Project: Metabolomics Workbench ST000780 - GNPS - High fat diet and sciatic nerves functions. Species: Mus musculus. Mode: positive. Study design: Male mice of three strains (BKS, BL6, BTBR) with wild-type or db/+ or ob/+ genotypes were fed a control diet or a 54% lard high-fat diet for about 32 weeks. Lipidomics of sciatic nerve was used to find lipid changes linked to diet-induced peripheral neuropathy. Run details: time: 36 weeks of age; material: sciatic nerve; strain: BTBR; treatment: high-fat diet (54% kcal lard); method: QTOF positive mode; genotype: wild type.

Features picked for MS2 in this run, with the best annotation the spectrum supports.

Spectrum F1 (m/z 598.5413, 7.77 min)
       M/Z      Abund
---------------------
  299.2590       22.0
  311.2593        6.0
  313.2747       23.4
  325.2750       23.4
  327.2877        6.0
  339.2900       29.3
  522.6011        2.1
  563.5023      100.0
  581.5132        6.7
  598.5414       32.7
[M+NH4]+ of DG 33:1, C36H68O5 (rule-based lipid annotation).
Peaks: m/z 598.5414 precursor | m/z 581.5132 C36H69O5+ | m/z 563.5023 C36H67O4+ | m/z 339.2900 C21H39O3+ | m/z 327.2877 C20H39O3+ | m/z 325.2750 C20H37O3+ | m/z 313.2747 C19H37O3+ | m/z 311.2593 C19H35O3+ | m/z 299.2590 C18H35O3+

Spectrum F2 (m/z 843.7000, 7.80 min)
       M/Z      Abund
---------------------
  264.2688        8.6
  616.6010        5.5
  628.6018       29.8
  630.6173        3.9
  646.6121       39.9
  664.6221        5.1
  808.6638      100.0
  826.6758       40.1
[M+NH4]+ of HexCer 42:2;O3, C48H91NO9.
Peaks: m/z 826.6758 C48H92NO9+ | m/z 808.6638 C48H90NO8+ | m/z 664.6221 C42H82NO4+ | m/z 646.6121 C42H80NO3+ | m/z 616.6010 C41H78NO2+ | m/z 264.2688 C18H34N+

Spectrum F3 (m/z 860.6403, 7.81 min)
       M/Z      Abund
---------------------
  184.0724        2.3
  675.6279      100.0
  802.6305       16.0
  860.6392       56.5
Likely formula C47H90NO10P ([M+H]+, ion C47H91NO10P+). Class: Glycerophospholipids.
Peaks: m/z 860.6392 precursor | m/z 802.6305 C45H89NO8P+ | m/z 675.6279 C44H83O4+

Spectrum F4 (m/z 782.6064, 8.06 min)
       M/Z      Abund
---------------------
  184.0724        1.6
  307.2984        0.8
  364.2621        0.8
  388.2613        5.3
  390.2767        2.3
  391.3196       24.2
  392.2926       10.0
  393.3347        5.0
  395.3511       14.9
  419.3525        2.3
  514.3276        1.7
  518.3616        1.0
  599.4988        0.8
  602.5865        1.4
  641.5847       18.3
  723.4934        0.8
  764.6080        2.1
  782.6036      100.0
Ion formula C45H85NO7P+; adduct and structure open. Class: Glycerophospholipids.
Peaks: m/z 782.6036 precursor | m/z 641.5847 C43H77O3+ | m/z 602.5865 C40H76NO2+ | m/z 518.3616 C27H53NO6P+ | m/z 514.3276 C27H49NO6P+ | m/z 419.3525 C27H47O3+ | m/z 395.3511 C25H47O3+ | m/z 393.3347 C25H45O3+ | m/z 391.3196 C25H43O3+ | m/z 390.2767 C20H41NO4P+ | m/z 388.2613 C20H39NO4P+ | m/z 184.0724 C5H15NO4P+

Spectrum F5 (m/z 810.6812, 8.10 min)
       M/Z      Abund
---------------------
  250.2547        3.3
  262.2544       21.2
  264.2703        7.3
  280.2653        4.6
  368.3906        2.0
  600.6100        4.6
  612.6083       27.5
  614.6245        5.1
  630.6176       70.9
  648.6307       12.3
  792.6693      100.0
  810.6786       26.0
Likely formula C48H91NO8 ([M+H]+, ion C48H92NO8+).
Peaks: m/z 810.6786 precursor | m/z 792.6693 C48H90NO7+ | m/z 648.6307 C42H82NO3+ | m/z 630.6176 C42H80NO2+ | m/z 614.6245 C42H80NO+ | m/z 612.6083 C42H78NO+ | m/z 600.6100 C41H78NO+ | m/z 280.2653 C18H34NO+ | m/z 264.2703 C18H34N+ | m/z 262.2544 C18H32N+
